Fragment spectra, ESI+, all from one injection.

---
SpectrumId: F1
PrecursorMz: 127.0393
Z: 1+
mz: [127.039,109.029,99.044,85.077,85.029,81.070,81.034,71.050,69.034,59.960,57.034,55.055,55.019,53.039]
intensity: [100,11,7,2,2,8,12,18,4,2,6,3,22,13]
label: ["C6H7O3+ (precursor)","C6H5O2+ (H2O lost)","C5H7O2+ (CO lost)",null,"C4H5O2+ (C2H2O lost)",null,"C5H5O+ (CH2O2 lost)","C4H7O+ (C2O2 lost)","C4H5O+ (C2H2O2 lost)",null,"C3H5O+ (C3H2O2 lost)","C4H7+ (C2O3 lost)","C3H3O+ (C3H4O2 lost)","C4H5+ (C2H2O3 lost)"]
-> Ion formula C6H7O3+; adduct and structure open. Class: Pyrans. RT 4.1 min.

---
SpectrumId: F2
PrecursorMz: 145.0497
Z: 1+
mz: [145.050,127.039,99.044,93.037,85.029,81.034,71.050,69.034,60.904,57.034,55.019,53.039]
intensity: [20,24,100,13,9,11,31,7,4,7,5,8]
label: ["C6H9O4+ (precursor)","C6H7O3+ (H2O lost)","C5H7O2+ (CH2O2 lost)",null,"C4H5O2+ (C2H4O2 lost)","C5H5O+ (CH2O2 + H2O lost)","C4H7O+ (C2H2O3 lost)","C4H5O+ (C2H4O3 lost)",null,"C3H5O+ (C3H4O3 lost)","C3H3O+ (C3H6O3 lost)","C4H5+ (C2H4O4 lost)"]
-> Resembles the [M+H-H2O]+ spectrum of Monomethyl glutaric acid (COC(=O)CCCC(=O)O, m/z 129.0546); the precursor differs by +O. Ion formula C6H9O4+. Probably an extra oxygen (hydroxylated or oxidized form); the site is not known. Treat the relationship as a lead only. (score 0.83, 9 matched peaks). RT 4.2 min.

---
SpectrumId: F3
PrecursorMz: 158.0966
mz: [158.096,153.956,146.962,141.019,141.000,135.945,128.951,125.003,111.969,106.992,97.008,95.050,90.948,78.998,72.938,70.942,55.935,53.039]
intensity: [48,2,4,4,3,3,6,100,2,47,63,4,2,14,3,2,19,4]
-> No confident match or formula. RT 4.2 min.

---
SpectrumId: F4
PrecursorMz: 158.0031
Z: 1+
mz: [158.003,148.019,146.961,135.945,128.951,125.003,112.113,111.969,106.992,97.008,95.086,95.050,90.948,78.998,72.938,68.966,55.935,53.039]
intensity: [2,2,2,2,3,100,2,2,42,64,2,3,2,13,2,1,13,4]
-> No confident match or formula. RT 4.2 min.

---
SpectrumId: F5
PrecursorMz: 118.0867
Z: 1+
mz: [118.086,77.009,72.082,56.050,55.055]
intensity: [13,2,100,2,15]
label: ["C5H12NO2+ (precursor)",null,"C4H10N+ (CH2O2 lost)",null,"C4H7+ (CH5NO2 lost)"]
-> Ion formula C5H12NO2+; adduct and structure open. RT 4.2 min.

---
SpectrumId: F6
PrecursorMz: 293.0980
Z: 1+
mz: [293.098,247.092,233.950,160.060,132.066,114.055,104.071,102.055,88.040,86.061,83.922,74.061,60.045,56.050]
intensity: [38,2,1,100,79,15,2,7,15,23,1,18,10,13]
label: ["C10H17N2O8+ (precursor)","C9H15N2O6+ (CH2O2 lost)",null,"C6H10NO4+ from *CCN(CC(=O)O)CC(=O)O","C5H10NO3+ (C5H7NO5 lost)","C5H8NO2+ (C5H9NO6 lost)","C4H10NO2+ (C6H7NO6 lost)","C4H8NO2+ (C6H9NO6 lost)","C3H6NO2+","C4H8NO+",null,"C3H8NO+","C2H6NO+","C3H6N+"]
-> Neutral formula C10H16N2O8 ([M+H]+); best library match EDTA, SMILES O=C(O)CN(CCN(CC(=O)O)CC(=O)O)CC(=O)O. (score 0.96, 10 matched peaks). RT 4.2 min.

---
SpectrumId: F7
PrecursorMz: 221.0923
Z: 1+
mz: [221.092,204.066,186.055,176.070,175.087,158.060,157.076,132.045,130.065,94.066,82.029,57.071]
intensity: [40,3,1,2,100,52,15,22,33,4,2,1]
label: ["C11H13N2O3+ (precursor)",null,null,null,"C10H11N2O+ (CH2O2 lost)","C10H8NO+ (CH5NO2 lost)","C10H9N2+ (CH2O2 + H2O lost)","C8H6NO+ (C3H7NO2 lost)","C9H8N+ (C2H5NO3 lost)","C6H8N+ (C5H5NO3 lost)",null,null]
-> Ion C11H13N2O3+, likely [M+H]+ of C11H12N2O3; structure open. Class: Indoles and derivatives. RT 4.2 min.
Chance of each structure for C11H12N2O3 [M+H]+: Oxindolylalanine, NC(CC1C(=O)Nc2ccccc21)C(=O)O: 0.44; O=C(O)C1CC2c3ccccc3NOC2N1: 0.04; 2-(3-amino-2-oxo-3,4-dihydro-1H-quinolin-4-yl)acetic acid, NC1C(=O)Nc2ccccc2C1CC(=O)O: 0.04; O=C(O)C1CC2(O)c3ccccc3NC2N1: 0.03; something else: 0.45

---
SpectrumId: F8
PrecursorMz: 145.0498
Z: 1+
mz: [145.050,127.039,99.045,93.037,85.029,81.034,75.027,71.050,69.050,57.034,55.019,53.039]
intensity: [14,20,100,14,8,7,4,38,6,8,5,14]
label: ["C6H9O4+ (precursor)","C6H7O3+ (H2O lost)","C5H7O2+ (CH2O2 lost)",null,"C4H5O2+ (C2H4O2 lost)","C5H5O+ (CH2O2 + H2O lost)",null,"C4H7O+ (C2H2O3 lost)",null,"C3H5O+ (C3H4O3 lost)","C3H3O+ (C3H6O3 lost)","C4H5+ (C2H4O4 lost)"]
-> Ion formula C6H9O4+; adduct and structure open. RT 4.3 min.

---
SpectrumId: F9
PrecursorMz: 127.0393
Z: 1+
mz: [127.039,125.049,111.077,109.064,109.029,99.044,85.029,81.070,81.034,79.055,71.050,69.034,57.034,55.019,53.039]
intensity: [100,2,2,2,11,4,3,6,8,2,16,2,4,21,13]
label: ["C6H7O3+ (precursor)",null,null,null,"C6H5O2+ (H2O lost)","C5H7O2+ (CO lost)","C4H5O2+ (C2H2O lost)",null,"C5H5O+ (CH2O2 lost)",null,"C4H7O+ (C2O2 lost)","C4H5O+ (C2H2O2 lost)","C3H5O+ (C3H2O2 lost)","C3H3O+ (C3H4O2 lost)","C4H5+ (C2H2O3 lost)"]
-> Ion formula C6H7O3+; adduct and structure open. Class: Pyrans. RT 4.3 min.

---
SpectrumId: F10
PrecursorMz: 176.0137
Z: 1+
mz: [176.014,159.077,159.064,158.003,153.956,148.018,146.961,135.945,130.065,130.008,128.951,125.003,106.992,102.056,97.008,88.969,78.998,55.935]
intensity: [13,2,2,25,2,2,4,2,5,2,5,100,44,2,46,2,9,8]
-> Not annotated. RT 4.3 min.

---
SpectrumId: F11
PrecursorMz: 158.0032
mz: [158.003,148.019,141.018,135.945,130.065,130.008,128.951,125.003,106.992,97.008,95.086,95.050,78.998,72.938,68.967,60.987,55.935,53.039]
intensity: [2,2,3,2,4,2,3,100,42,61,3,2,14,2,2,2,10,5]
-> No confident match or formula. RT 4.3 min.

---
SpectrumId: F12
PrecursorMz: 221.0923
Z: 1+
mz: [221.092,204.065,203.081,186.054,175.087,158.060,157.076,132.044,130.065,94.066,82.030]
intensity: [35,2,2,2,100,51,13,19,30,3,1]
label: ["C11H13N2O3+ (precursor)",null,null,null,"C10H11N2O+ (CH2O2 lost)","C10H8NO+ (CH5NO2 lost)","C10H9N2+ (CH2O2 + H2O lost)","C8H6NO+ (C3H7NO2 lost)","C9H8N+ (C2H5NO3 lost)",null,null]
-> Ion C11H13N2O3+, likely [M+H]+ of C11H12N2O3; structure open. Class: Indoles and derivatives. RT 4.4 min.
Chance of each structure for C11H12N2O3 [M+H]+: Oxindolylalanine, NC(CC1C(=O)Nc2ccccc21)C(=O)O: 0.44; O=C(O)C1CC2c3ccccc3NOC2N1: 0.04; 2-(3-amino-2-oxo-3,4-dihydro-1H-quinolin-4-yl)acetic acid, NC1C(=O)Nc2ccccc2C1CC(=O)O: 0.04; O=C(O)C1CC2(O)c3ccccc3NC2N1: 0.03; something else: 0.45

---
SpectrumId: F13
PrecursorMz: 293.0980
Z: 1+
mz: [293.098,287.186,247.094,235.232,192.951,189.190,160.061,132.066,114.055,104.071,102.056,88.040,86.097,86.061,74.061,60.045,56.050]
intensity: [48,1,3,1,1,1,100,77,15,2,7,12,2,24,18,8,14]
label: ["C10H17N2O8+ (precursor)",null,"C9H15N2O6+ (CH2O2 lost)",null,null,null,"C6H10NO4+ from *CCN(CC(=O)O)CC(=O)O","C5H10NO3+ (C5H7NO5 lost)","C5H8NO2+ (C5H9NO6 lost)","C4H10NO2+ (C6H7NO6 lost)","C4H8NO2+ (C6H9NO6 lost)","C3H6NO2+",null,"C4H8NO+","C3H8NO+","C2H6NO+","C3H6N+"]
-> Neutral formula C10H16N2O8 ([M+H]+); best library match EDTA, SMILES O=C(O)CN(CCN(CC(=O)O)CC(=O)O)CC(=O)O. Compound class: Organic acids and derivatives > Carboxylic acids and derivatives. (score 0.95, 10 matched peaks). RT 4.4 min.

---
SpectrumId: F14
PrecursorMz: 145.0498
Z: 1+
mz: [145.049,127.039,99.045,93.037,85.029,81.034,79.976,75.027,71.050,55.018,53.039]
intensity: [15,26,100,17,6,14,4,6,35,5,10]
label: ["C6H9O4+ (precursor)","C6H7O3+ (H2O lost)","C5H7O2+ (CH2O2 lost)",null,"C4H5O2+ (C2H4O2 lost)","C5H5O+ (CH2O2 + H2O lost)",null,null,"C4H7O+ (C2H2O3 lost)","C3H3O+ (C3H6O3 lost)","C4H5+ (C2H4O4 lost)"]
-> Ion formula C6H9O4+; adduct and structure open. RT 4.4 min.

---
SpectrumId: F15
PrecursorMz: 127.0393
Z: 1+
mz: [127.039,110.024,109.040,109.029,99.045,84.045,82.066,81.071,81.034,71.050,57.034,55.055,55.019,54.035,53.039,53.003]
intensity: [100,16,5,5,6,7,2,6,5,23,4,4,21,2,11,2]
label: ["C6H7O3+ (precursor)",null,null,"C6H5O2+ (H2O lost)","C5H7O2+ (CO lost)",null,null,null,"C5H5O+ (CH2O2 lost)","C4H7O+ (C2O2 lost)","C3H5O+ (C3H2O2 lost)","C4H7+ (C2O3 lost)","C3H3O+ (C3H4O2 lost)",null,"C4H5+ (C2H2O3 lost)","C3HO+ (C3H6O2 lost)"]
-> Ion formula C6H7O3+; adduct and structure open. Class: Pyrans. RT 4.4 min.

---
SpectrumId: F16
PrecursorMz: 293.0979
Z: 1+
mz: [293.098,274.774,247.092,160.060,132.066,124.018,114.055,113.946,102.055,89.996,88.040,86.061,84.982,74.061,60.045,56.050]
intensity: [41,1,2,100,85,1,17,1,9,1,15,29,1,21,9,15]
label: ["C10H17N2O8+ (precursor)",null,"C9H15N2O6+ (CH2O2 lost)","C6H10NO4+ from *CCN(CC(=O)O)CC(=O)O","C5H10NO3+ (C5H7NO5 lost)",null,"C5H8NO2+ (C5H9NO6 lost)",null,"C4H8NO2+ (C6H9NO6 lost)",null,"C3H6NO2+","C4H8NO+",null,"C3H8NO+","C2H6NO+","C3H6N+"]
-> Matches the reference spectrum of EDTA. Formula C10H16N2O8, ion [M+H]+, structure C(=O)(O)CN(CCN(CC(=O)O)CC(=O)O)CC(=O)O. Compound class: Carboxylic acids and derivatives. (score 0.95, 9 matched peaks). RT 4.5 min.

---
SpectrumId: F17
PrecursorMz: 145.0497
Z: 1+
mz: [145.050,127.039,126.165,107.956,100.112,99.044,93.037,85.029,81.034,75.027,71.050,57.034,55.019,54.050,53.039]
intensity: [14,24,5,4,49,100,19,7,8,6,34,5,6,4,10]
label: ["C6H9O4+ (precursor)","C6H7O3+ (H2O lost)",null,null,null,"C5H7O2+ (CH2O2 lost)",null,"C4H5O2+ (C2H4O2 lost)","C5H5O+ (CH2O2 + H2O lost)",null,"C4H7O+ (C2H2O3 lost)","C3H5O+ (C3H4O3 lost)","C3H3O+ (C3H6O3 lost)",null,"C4H5+ (C2H4O4 lost)"]
-> Ion formula C6H9O4+; adduct and structure open. RT 4.5 min.

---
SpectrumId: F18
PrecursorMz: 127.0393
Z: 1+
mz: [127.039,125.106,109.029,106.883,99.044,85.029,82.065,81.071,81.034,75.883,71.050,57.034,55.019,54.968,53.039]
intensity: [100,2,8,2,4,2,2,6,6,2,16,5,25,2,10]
label: ["C6H7O3+ (precursor)",null,"C6H5O2+ (H2O lost)",null,"C5H7O2+ (CO lost)","C4H5O2+ (C2H2O lost)",null,null,"C5H5O+ (CH2O2 lost)",null,"C4H7O+ (C2O2 lost)","C3H5O+ (C3H2O2 lost)","C3H3O+ (C3H4O2 lost)",null,"C4H5+ (C2H2O3 lost)"]
-> Ion formula C6H7O3+; adduct and structure open. RT 4.5 min.

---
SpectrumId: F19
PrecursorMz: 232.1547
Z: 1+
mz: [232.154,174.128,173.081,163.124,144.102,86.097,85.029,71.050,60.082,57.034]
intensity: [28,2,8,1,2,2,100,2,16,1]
label: ["C11H22NO4+ (precursor)",null,"C8H13O4+ (C3H9N lost)",null,"C7H14NO2+ (C4H8O2 lost)",null,"C4H5O2+ (C7H17NO2 lost)","C4H7O+ (C7H15NO3 lost)","C3H10N+ (C8H12O4 lost)","C3H5O+ (C8H17NO3 lost)"]
-> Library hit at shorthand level: CAR 4:0 | C11H22NO4 | [M]+. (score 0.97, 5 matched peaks). RT 4.5 min.

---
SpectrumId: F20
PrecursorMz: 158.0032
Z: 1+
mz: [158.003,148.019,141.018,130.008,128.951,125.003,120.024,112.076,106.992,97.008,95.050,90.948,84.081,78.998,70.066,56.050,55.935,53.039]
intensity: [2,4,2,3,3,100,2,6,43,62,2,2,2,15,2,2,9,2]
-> Unknown. RT 4.5 min.

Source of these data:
Species: Mus musculus domesticus
MS platform: Q Exactive
Material: serum
Title: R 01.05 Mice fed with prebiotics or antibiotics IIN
Keywords: Mice serum, antibiotics, prebiotics
